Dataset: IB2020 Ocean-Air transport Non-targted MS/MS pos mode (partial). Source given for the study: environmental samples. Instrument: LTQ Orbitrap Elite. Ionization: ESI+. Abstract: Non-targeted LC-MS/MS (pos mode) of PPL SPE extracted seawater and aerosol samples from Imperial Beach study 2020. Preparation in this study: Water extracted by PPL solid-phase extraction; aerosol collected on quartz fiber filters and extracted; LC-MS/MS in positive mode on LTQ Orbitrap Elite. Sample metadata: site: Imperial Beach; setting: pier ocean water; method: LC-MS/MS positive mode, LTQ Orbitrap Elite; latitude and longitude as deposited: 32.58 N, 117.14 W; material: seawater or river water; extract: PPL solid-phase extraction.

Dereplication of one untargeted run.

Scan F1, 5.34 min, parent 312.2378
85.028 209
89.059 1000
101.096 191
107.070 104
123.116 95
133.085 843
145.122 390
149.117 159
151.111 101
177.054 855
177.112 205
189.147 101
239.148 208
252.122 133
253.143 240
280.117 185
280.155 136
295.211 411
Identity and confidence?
Ion C14H34NO6+, likely [M+NH4]+ of C14H30O6; structure open.
Annotated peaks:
85.028 C4H5O2+
89.059 C4H9O2+
101.096 C6H13O+
107.070 C4H11O3+
123.116 C9H15+ (C5H19NO6 lost)
133.085 C6H13O3+ (C8H21NO3 lost)
145.122 C8H17O2+ (C6H17NO4 lost)
149.117 C7H17O3+ (C7H17NO3 lost)
151.111 C10H15O+ (C4H19NO5 lost)
239.148 C10H23O6+ (C4H11N lost)
295.211 C14H31O6+ (NH3 lost)
Chance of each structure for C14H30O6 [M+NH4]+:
2-[2-[2-[2-(2-butoxyethoxy)ethoxy]ethoxy]ethoxy]ethanol, CCCCOCCOCCOCCOCCOCCO, p=0.38
CC(C)COCCOCCOCCOCCOCCO, p=0.04
other, p=0.58

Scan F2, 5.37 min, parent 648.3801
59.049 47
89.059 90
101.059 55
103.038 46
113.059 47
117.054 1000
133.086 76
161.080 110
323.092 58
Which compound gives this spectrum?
Ion C28H58NO15+, likely [M+NH4]+ of C28H54O15; structure open. Class: Carboxylic acids and derivatives.
Annotated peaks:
59.049 C3H7O+
89.059 C4H9O2+
101.059 C5H9O2+
103.038 C4H7O3+
113.059 C6H9O2+
117.054 C5H9O3+
133.086 C6H13O3+
161.080 C7H13O4+
Chance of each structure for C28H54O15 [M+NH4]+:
CCOC(=O)CCOCCOCCOCCOCCOCCOCCOCCOCCOCCOCCOCC(=O)OC, p=0.11
COC(=O)CCOCCOCCOCCOCCOCCOCCOCCOCCOCCOCCOCCC(=O)OC, p=0.07
COC(=O)COCCOCCOCCOCCOCCOCCOCCOCCOCCOCCOCCOCC1CO1 (in silico), p=0.06
CCOC(=O)CCOCCOCCOCCOCCOCCOCCOCCOCCOCCOCCOCCC(=O)O, p=0.04
other, p=0.72

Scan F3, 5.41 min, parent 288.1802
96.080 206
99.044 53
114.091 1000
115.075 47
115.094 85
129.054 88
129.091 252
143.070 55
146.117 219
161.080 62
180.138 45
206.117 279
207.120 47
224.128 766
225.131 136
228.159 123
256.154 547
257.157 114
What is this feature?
Ion C14H26NO5+, likely [M+H]+ of C14H25NO5; structure open. Class: Fatty Acyls.
Annotated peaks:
96.080 C6H10N+ (C8H16O5 lost)
99.044 C5H7O2+ (C9H19NO3 lost)
114.091 C6H12NO+ (C8H14O4 lost)
115.075 C6H11O2+ (C8H15NO3 lost)
129.054 C6H9O3+ (C8H17NO2 lost)
129.091 C7H13O2+ (C7H13NO3 lost)
143.070 C7H11O3+ (C7H15NO2 lost)
146.117 C7H16NO2+ (C7H10O3 lost)
161.080 C7H13O4+ (C7H13NO lost)
180.138 C11H18NO+ (C3H8O4 lost)
206.117 C12H16NO2+ (C2H10O3 lost)
224.128 C12H18NO3+ (C2H8O2 lost)
228.159 C12H22NO3+ (C2H4O2 lost)
256.154 C13H22NO4+ (CH4O lost)
Chance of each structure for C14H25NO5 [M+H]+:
COC(=O)CCCCCNC(=O)CCCCCC(=O)O (in silico), p=0.10
COC(=O)CCCCCNC(=O)CCCCC(=O)OC (in silico), p=0.05
other, p=0.85

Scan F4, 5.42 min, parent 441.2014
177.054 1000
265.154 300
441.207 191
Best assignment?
Ion C24H29N2O6+, likely [M+H]+ of C24H28N2O6; structure open. Class: Cinnamic acids and derivatives.
Annotated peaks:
177.054 C10H9O3+
265.154 C14H21N2O3+ (C10H8O3 lost)
Chance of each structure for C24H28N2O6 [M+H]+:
Diferuloyl putrescine, COc1cc(C=CC(=O)NCCCCNC(=O)C=Cc2ccc(O)c(OC)c2)ccc1O, p=0.30
COc1cc(C=CC(=O)N(CCCCN)C(=O)C=Cc2ccc(O)c(OC)c2)ccc1O, p=0.10
COc1cc(C=CC(=O)NCCCCCNC(=O)C=Cc2ccc(O)c(O)c2)ccc1O (in silico), p=0.03
other, p=0.57

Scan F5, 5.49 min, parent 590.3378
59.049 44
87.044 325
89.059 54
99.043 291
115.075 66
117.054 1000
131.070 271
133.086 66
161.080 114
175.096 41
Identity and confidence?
Ion C25H52NO14+, likely [M+NH4]+ of C25H48O14; structure open. Class: Carboxylic acids and derivatives.
Annotated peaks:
59.049 C3H7O+
87.044 C4H7O2+
89.059 C4H9O2+
99.043 C5H7O2+
115.075 C6H11O2+
117.054 C5H9O3+
131.070 C6H11O3+
133.086 C6H13O3+
161.080 C7H13O4+
175.096 C8H15O4+
Chance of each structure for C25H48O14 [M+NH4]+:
COC(=O)CCOCCOCCOCCOCCOCCOCCOCCOCCOCCOCCC(=O)O, p=0.26
CC(=O)OCCOCCOCCOCCOCCOCCOCCOCCOCCOCCOCCC(=O)O, p=0.05
COC(=O)CCOCCOCCOCCOCCOCCOCCOCCOCCOCCOCC(=O)OC, p=0.03
other, p=0.66

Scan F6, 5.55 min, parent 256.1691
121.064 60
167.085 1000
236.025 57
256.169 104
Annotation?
Ion formula C17H22NO+; adduct and structure open. Class: Benzene and substituted derivatives.
Annotated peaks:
121.064 C8H9O+ (C9H13N lost)
167.085 C13H11+ (C4H11NO lost)
256.169 C17H22NO+ (precursor)

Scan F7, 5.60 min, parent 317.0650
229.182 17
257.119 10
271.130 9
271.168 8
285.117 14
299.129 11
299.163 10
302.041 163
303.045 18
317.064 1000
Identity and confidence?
Ion formula C16H13O7+; adduct and structure open.
Annotated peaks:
302.041 C15H10O7+•
317.064 C16H13O7+ (precursor)

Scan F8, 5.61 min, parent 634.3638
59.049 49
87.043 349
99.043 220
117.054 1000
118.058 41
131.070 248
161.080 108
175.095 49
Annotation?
Ion C27H56NO15+, likely [M+NH4]+ of C27H52O15; structure open. Class: Carboxylic acids and derivatives.
Annotated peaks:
59.049 C3H7O+
87.043 C4H7O2+
99.043 C5H7O2+
117.054 C5H9O3+
131.070 C6H11O3+
161.080 C7H13O4+
175.095 C8H15O4+
Chance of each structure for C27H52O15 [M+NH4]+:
COC(=O)CCOCCOCCOCCOCCOCCOCCOCCOCCOCCOCCOCCC(=O)O, p=0.23
COC(=O)CCOCCOCCOCCOCCOCCOCCOCCOCCOCCOCCOCC(=O)OC, p=0.20
CC(=O)OCCOCCOCCOCCOCCOCCOCCOCCOCCOCCOCCOCCC(=O)O, p=0.06
other, p=0.51

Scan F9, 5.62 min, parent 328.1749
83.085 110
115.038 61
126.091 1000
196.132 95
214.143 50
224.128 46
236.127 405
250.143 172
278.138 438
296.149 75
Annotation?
Ion formula C16H26NO6+; adduct and structure open.
Annotated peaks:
83.085 C6H11+
115.038 C5H7O3+
126.091 C7H12NO+
196.132 C11H18NO2+ (C5H8O4 lost)
214.143 C11H20NO3+ (C5H6O3 lost)
224.128 C12H18NO3+ (C4H8O3 lost)
236.127 C13H18NO3+ (C3H8O3 lost)
250.143 C14H20NO3+ (C2H6O3 lost)
278.138 C15H20NO4+ (CH6O2 lost)

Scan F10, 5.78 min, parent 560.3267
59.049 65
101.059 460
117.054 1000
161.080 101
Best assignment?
Ion C24H50NO13+, likely [M+NH4]+ of C24H46O13; structure open. Class: Carboxylic acids and derivatives.
Annotated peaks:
59.049 C3H7O+
101.059 C5H9O2+
117.054 C5H9O3+
161.080 C7H13O4+
Chance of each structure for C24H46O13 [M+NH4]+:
CCOC(=O)CCOCCOCCOCCOCCOCCOCCOCCOCCOCC(=O)OC, p=0.10
COC(=O)CCCOCCOCCOCCOCCOCCOCCOCCOCCOCC(=O)OC (in silico), p=0.04
COC(=O)COCCOCCOCCOCCOCCOCCOCCOCCOCCOCC(C)=O (in silico), p=0.03
other, p=0.83

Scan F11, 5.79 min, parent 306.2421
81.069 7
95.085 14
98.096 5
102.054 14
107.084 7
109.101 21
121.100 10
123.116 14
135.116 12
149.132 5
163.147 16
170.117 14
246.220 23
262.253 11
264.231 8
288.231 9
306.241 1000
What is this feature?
Ion formula C19H32NO2+; adduct and structure open.
Annotated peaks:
81.069 C6H9+
95.085 C7H11+
98.096 C6H12N+
102.054 C4H8NO2+
107.084 C8H11+ (C11H21NO2 lost)
109.101 C8H13+ (C11H19NO2 lost)
121.100 C9H13+ (C10H19NO2 lost)
123.116 C9H15+ (C10H17NO2 lost)
135.116 C10H15+ (C9H17NO2 lost)
149.132 C11H17+ (C8H15NO2 lost)
163.147 C12H19+ (C7H13NO2 lost)
170.117 C9H16NO2+ (C10H16 lost)
246.220 C17H28N+ (C2H4O2 lost)
262.253 C18H32N+ (CO2 lost)
264.231 C17H30NO+ (C2H2O lost)
288.231 C19H30NO+ (H2O lost)
306.241 C19H32NO2+ (precursor)

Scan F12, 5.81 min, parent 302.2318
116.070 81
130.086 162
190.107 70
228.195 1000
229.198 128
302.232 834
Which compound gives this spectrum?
Ion formula C16H32NO4+; adduct and structure open.
Annotated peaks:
116.070 C5H10NO2+ (C11H22O2 lost)
130.086 C6H12NO2+ (C10H20O2 lost)
190.107 C8H16NO4+ (C8H16 lost)
228.195 C13H26NO2+ (C3H6O2 lost)
302.232 C16H32NO4+ (precursor)
